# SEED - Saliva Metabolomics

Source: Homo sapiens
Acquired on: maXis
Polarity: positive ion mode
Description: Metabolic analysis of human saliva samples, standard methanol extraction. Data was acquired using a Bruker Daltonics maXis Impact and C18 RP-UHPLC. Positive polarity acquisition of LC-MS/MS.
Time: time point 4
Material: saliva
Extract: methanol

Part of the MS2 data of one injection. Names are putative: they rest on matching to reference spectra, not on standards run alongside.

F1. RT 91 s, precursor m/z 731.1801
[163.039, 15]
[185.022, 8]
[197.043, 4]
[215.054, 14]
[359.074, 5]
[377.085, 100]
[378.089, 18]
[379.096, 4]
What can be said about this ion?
Composition C32H36NaO18+; not identified further. Likely class: Organooxygen compounds.
Peak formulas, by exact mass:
  163.039 = C9H7O3+
  185.022 = C9H6NaO3+
  197.043 = C7H10NaO5+
  359.074 = C16H16NaO8+

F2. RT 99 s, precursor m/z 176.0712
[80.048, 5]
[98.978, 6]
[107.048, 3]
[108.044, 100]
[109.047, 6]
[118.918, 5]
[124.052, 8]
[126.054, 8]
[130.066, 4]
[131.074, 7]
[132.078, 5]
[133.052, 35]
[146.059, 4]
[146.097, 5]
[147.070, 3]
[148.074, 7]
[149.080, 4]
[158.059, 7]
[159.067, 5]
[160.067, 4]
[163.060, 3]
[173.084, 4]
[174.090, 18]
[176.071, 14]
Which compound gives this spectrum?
Likely formula C10H9NO2 ([M+H]+, ion C10H10NO2+).
Chance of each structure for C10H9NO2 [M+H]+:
  Oc1ccc(Cc2ccco2)nc1 (in silico) 17%
  none of these 83%
Peak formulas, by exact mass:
  108.044 = C6H6NO+ (loss of C4H4O)
  126.054 = C6H8NO2+ (loss of C4H2)
  130.066 = C9H8N+ (loss of CH2O2)
  133.052 = C8H7NO+•
  146.059 = C9H8NO+ (loss of CH2O)
  158.059 = C10H8NO+ (loss of H2O)
  176.071 = C10H10NO2+ precursor

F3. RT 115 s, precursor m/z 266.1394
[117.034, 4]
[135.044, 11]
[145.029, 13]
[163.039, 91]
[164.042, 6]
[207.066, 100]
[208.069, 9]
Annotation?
[M]+ of Caffeoylcholine (C14H20NO4); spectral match. C[N+](C)(C)CCOC(=O)C=Cc1ccc(O)c(O)c1.
Peak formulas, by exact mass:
  117.034 = C8H5O+ (loss of C6H15NO3)
  135.044 = C8H7O2+ (loss of C6H13NO2)
  145.029 = C9H5O2+ (loss of C5H15NO2)
  163.039 = C9H7O3+ caffeoyl acylium
  207.066 = C11H11O4+ (loss of C3H9N)

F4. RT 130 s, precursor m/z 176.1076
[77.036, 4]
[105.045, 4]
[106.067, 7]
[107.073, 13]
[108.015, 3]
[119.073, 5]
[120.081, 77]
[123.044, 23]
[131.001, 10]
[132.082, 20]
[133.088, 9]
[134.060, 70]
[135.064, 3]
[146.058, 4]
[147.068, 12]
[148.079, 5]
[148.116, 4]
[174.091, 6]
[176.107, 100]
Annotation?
Composition C11H14NO+; not identified further.
Peak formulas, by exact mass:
  107.073 = C7H9N+•
  120.081 = C8H10N+ (loss of C3H4O)
  134.060 = C8H8NO+ (loss of C3H6)
  147.068 = C9H9NO+•
  176.107 = C11H14NO+ precursor

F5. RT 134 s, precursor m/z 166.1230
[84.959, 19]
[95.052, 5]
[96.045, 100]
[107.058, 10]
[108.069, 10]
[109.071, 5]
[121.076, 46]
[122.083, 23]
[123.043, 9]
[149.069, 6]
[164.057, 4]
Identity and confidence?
Composition C10H16NO+; not identified further.
Peak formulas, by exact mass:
  96.045 = C5H6NO+ (loss of C5H10)

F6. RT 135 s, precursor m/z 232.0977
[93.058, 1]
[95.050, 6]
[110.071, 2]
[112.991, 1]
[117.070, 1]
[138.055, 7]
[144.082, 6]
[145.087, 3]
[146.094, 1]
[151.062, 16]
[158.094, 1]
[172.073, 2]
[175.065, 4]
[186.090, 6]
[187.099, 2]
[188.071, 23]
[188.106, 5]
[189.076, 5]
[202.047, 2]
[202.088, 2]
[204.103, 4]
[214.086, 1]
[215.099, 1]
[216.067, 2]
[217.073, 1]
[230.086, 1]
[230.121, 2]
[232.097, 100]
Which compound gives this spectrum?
Composition C13H14NO3+; not identified further.
Peak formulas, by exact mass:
  117.070 = C9H9+ (loss of C4H5NO3)
  138.055 = C7H8NO2+ (loss of C6H6O)
  144.082 = C10H10N+ (loss of C3H4O3)
  151.062 = C8H9NO2+•
  188.071 = C11H10NO2+ (loss of C2H4O)
  188.106 = C12H14NO+ (loss of CO2)
  204.103 = C12H14NO2+ (loss of CO)
  214.086 = C13H12NO2+ (loss of H2O)
  216.067 = C12H10NO3+ (loss of CH4)
  232.097 = C13H14NO3+ precursor

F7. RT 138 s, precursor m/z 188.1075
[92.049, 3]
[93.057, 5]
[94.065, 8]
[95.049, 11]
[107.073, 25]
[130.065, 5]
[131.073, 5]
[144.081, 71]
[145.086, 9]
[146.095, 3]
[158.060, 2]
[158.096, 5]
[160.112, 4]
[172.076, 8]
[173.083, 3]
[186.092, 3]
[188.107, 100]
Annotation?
Composition C12H14NO+; not identified further.
Peak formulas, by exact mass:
  92.049 = C6H6N+ (loss of C6H8O)
  94.065 = C6H8N+ (loss of C6H6O)
  95.049 = C6H7O+ (loss of C6H7N)
  107.073 = C7H9N+•
  130.065 = C9H8N+ (loss of C3H6O)
  144.081 = C10H10N+ (loss of C2H4O)
  158.096 = C11H12N+ (loss of CH2O)
  160.112 = C11H14N+ (loss of CO)
  172.076 = C11H10NO+ (loss of CH4)
  188.107 = C12H14NO+ precursor

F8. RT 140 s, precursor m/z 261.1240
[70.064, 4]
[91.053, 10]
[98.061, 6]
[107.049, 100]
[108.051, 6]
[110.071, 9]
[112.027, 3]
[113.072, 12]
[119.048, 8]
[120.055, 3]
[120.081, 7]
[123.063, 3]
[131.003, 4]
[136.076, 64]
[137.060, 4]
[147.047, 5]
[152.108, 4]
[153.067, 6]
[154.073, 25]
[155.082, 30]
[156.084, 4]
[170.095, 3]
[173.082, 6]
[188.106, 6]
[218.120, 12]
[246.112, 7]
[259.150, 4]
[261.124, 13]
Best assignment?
C14H16N2O3, [M+H]+: cyclo(tyrosyl-prolyl) or an isomer (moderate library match). O=C1NC(Cc2ccc(O)cc2)C(=O)N2CCCC12. Compound class: Organic acids and derivatives > Carboxylic acids and derivatives.
Peak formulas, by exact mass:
  70.064 = C4H8N+ (loss of C10H9NO3)
  91.053 = C7H7+ (loss of C7H10N2O3)
  98.061 = C5H8NO+ (loss of C9H9NO2)
  107.049 = C7H7O+ (loss of C7H10N2O2)
  113.072 = C5H9N2O+ (loss of C9H8O2)
  136.076 = C8H10NO+ (loss of C6H7NO2)
  153.067 = C7H9N2O2+ (loss of C7H8O)
  155.082 = C7H11N2O2+ (loss of C7H6O)
  261.124 = C14H17N2O3+ precursor

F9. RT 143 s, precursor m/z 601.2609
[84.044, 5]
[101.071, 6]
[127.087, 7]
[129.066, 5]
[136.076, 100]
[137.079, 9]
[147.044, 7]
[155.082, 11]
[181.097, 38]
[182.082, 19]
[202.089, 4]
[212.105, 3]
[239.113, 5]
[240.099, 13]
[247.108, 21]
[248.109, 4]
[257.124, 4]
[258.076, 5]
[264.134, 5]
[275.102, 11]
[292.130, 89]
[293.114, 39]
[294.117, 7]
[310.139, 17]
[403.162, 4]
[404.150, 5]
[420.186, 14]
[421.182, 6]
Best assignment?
Likely formula C28H36N6O9 ([M+H]+, ion C28H37N6O9+). Likely class: Polypeptides.
Chance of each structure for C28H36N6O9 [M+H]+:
  NC(=O)CCC(NC(=O)C(N)Cc1ccc(O)cc1)C(=O)NC(CCC(N)=O)C(=O)NC(Cc1ccc(O)cc1)C(=O)O (in silico) 22%
  none of these 78%
Peak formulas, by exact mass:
  84.044 = C4H6NO+
  101.071 = C4H9N2O+
  127.087 = C6H11N2O+
  129.066 = C5H9N2O2+
  136.076 = C8H10NO+
  147.044 = C9H7O2+
  155.082 = C7H11N2O2+
  181.097 = C9H13N2O2+
  182.082 = C9H12NO3+
  240.099 = C10H14N3O4+
  247.108 = C13H15N2O3+
  264.134 = C13H18N3O3+
  275.102 = C14H15N2O4+
  292.130 = C14H18N3O4+
  310.139 = C14H20N3O5+
  403.162 = C19H23N4O6+ (loss of C9H14N2O3)
  404.150 = C24H22NO5+ (loss of C4H15N5O4)
  420.186 = C19H26N5O6+ (loss of C9H11NO3)
  421.182 = C18H25N6O6+ (loss of C10H12O3)

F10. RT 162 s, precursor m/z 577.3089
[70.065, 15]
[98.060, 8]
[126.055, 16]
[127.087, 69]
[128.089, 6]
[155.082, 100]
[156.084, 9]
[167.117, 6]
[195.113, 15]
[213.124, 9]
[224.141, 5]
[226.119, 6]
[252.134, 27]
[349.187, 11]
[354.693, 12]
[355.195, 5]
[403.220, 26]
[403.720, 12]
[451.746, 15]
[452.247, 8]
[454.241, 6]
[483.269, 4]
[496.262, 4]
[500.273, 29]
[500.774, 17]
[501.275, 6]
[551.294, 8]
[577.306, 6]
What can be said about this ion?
No annotation.

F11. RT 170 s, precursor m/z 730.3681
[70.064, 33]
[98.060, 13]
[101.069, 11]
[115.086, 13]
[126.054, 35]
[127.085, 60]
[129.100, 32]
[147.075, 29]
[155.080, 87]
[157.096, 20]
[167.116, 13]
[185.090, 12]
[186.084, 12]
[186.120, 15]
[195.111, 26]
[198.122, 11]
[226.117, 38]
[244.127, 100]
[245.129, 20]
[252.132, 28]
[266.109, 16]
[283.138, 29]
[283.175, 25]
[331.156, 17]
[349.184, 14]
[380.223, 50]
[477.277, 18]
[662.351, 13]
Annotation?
Ion C40H47F3N7O3+; neutral C40H46F3N7O3, RDBE 20; structure open.
Peak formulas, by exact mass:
  98.060 = C5H8NO+
  155.080 = C5H10F3N2+
  167.116 = C7H13N5+•
  185.090 = C6H12F3N2O+
  186.120 = C6H15F3N3+
  195.111 = C8H14F3N2+
  198.122 = C7H15F3N3+
  226.117 = C8H15F3N3O+
  662.351 = C40H45FN5O3+ (loss of H2F2N2)

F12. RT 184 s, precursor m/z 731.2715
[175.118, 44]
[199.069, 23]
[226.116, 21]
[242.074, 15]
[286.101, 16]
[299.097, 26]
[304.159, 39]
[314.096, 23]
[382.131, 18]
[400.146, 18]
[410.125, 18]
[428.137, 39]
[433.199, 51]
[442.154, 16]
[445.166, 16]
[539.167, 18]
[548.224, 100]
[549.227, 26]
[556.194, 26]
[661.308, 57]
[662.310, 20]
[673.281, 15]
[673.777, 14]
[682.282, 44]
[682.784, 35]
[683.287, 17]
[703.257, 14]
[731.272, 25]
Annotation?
No confident match or formula.

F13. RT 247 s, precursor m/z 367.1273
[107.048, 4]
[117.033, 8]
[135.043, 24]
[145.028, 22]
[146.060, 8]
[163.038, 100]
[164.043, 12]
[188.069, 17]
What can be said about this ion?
Formula C20H18N2O5, ion [M+H]+. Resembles N-Caffeoyltryptophan (O=C(C=Cc1ccc(O)c(O)c1)NC(Cc1c[nH]c2ccccc12)C(=O)O) but not peak for peak; possibly an isomer.
Peak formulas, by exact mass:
  117.033 = C8H5O+
  145.028 = C9H5O2+
  146.060 = C9H8NO+
  163.038 = C9H7O3+

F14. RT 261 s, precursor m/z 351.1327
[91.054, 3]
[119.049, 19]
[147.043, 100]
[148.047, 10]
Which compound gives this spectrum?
Likely formula C20H18N2O4 ([M+H]+, ion C20H19N2O4+).
Chance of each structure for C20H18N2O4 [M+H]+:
  O=C(C=Cc1ccc(O)cc1)NC(Cc1c[nH]c2ccccc12)C(=O)O 38%
  none of these 62%
Peak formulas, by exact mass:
  119.049 = C8H7O+
  147.043 = C9H7O2+

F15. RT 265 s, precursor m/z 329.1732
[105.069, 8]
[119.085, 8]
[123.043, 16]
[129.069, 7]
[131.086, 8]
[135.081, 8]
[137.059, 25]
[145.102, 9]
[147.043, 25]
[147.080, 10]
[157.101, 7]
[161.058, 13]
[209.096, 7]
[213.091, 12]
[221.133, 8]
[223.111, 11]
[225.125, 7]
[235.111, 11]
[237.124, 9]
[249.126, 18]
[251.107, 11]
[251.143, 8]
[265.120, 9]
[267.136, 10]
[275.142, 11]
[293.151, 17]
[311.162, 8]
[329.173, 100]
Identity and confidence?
Composition C20H25O4+; not identified further.
Peak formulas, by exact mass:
  105.069 = C8H9+
  119.085 = C9H11+
  129.069 = C10H9+
  131.086 = C10H11+ (loss of C10H14O4)
  135.081 = C9H11O+ (loss of C11H14O3)
  137.059 = C8H9O2+ (loss of C12H16O2)
  147.043 = C9H7O2+ (loss of C11H18O2)
  147.080 = C10H11O+ (loss of C10H14O3)
  157.101 = C12H13+ (loss of C8H12O4)
  209.096 = C15H13O+ (loss of C5H12O3)
  213.091 = C14H13O2+ (loss of C6H12O2)
  221.133 = C17H17+ (loss of C3H8O4)
  223.111 = C16H15O+ (loss of C4H10O3)
  235.111 = C17H15O+ (loss of C3H10O3)
  249.126 = C18H17O+ (loss of C2H8O3)
  251.107 = C17H15O2+ (loss of C3H10O2)
  251.143 = C18H19O+ (loss of C2H6O3)
  275.142 = C20H19O+ (loss of 3 H2O)
  329.173 = C20H25O4+ precursor

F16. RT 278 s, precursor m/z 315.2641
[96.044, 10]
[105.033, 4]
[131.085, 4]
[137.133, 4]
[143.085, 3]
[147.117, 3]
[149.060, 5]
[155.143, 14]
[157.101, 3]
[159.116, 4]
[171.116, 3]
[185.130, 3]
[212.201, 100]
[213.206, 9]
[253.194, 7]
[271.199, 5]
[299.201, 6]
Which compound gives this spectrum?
Composition C17H35N2O3+; not identified further.
Chance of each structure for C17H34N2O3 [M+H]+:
  2-[3-(decanoylamino)propyl-dimethylazaniumyl]acetate, CCCCCCCCCC(=O)NCCC[N+](C)(C)CC(=O)[O-] 53%
  none of these 47%
Peak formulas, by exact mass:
  96.044 = C5H6NO+
  131.085 = C10H11+ (loss of C7H24N2O3)
  137.133 = C10H17+ (loss of C7H18N2O3)
  149.060 = C9H9O2+ (loss of C8H26N2O)
  155.143 = C10H19O+ (loss of C7H16N2O2)
  212.201 = C13H26NO+ (loss of C4H9NO2)

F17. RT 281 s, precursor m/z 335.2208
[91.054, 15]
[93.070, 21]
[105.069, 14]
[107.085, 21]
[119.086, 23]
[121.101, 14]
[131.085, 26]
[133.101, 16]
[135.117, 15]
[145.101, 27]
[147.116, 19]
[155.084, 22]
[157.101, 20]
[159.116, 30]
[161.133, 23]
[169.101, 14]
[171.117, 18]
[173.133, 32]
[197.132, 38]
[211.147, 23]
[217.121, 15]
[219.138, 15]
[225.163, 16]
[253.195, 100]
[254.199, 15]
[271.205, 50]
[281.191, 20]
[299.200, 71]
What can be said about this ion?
Likely formula C20H30O4 ([M+H]+, ion C20H31O4+).
Peak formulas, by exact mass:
  91.054 = C7H7+
  93.070 = C7H9+
  105.069 = C8H9+
  107.085 = C8H11+
  119.086 = C9H11+
  121.101 = C9H13+
  131.085 = C10H11+
  133.101 = C10H13+
  135.117 = C10H15+
  145.101 = C11H13+ (loss of C9H18O4)
  147.116 = C11H15+ (loss of C9H16O4)
  157.101 = C12H13+ (loss of C8H18O4)
  159.116 = C12H15+ (loss of C8H16O4)
  161.133 = C12H17+ (loss of C8H14O4)
  169.101 = C13H13+ (loss of C7H18O4)
  171.117 = C13H15+ (loss of C7H16O4)
  173.133 = C13H17+ (loss of C7H14O4)
  219.138 = C14H19O2+ (loss of C6H12O2)
  225.163 = C17H21+ (loss of C3H10O4)
  253.195 = C19H25+ (loss of CH6O4)
  271.205 = C19H27O+ (loss of CH2O2 + H2O)
  281.191 = C20H25O+ (loss of 3 H2O)
  299.200 = C20H27O2+ (loss of 2 H2O)

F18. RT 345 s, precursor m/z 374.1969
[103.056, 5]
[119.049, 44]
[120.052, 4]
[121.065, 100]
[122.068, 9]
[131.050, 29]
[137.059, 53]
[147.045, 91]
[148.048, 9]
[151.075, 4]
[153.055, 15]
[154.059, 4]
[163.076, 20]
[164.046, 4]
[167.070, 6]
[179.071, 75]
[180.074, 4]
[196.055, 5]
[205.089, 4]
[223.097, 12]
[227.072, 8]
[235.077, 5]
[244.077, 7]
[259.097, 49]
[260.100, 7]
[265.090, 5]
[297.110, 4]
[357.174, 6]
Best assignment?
Likely formula C21H24O5 ([M+NH4]+, ion C21H28NO5+).
Chance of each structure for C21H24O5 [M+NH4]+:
  COc1cccc(CCC(=O)C=CCCc2cc(O)c(O)c(OC)c2)c1 (in silico) 9%
  Gingerenone A, COc1cc(CCC=CC(=O)CCc2ccc(O)c(OC)c2)ccc1O 5%
  none of these 86%
Peak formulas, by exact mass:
  119.049 = C8H7O+
  121.065 = C8H9O+
  131.050 = C9H7O+
  137.059 = C8H9O2+
  147.045 = C9H7O2+
  151.075 = C9H11O2+
  153.055 = C8H9O3+
  163.076 = C10H11O2+
  167.070 = C9H11O3+
  179.071 = C10H11O3+ (loss of C11H17NO2)
  223.097 = C12H15O4+ (loss of C9H13NO)
  227.072 = C14H11O3+ (loss of C7H17NO2)
  259.097 = C15H15O4+ (loss of C6H13NO)

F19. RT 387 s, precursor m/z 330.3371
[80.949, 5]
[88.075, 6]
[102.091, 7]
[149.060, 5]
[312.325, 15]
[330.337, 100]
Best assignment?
Composition C20H44NO2+; not identified further.
Chance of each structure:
  eicosanoate, CCCCCCCCCCCCCCCCCCCC(=O)O as [M+NH4]+ 30%
  N,N-dimethyl-Safingol, CCCCCCCCCCCCCCCC(O)C(CO)N(C)C as [M+H]+ 5%
  none of these 65%
Peak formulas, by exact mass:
  88.075 = C4H10NO+
  102.091 = C5H12NO+
  312.325 = C20H42NO+ (loss of H2O)
  330.337 = C20H44NO2+ precursor

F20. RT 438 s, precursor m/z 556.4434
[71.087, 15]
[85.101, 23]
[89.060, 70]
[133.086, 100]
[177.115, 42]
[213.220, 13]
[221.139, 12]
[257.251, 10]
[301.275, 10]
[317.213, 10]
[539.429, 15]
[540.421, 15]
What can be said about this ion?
Composition C28H62NO9+; not identified further.
Peak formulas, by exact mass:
  85.101 = C6H13+
  89.060 = C4H9O2+
  133.086 = C6H13O3+
  177.115 = C11H15NO+•
  221.139 = C10H21O5+
  301.275 = C18H37O3+
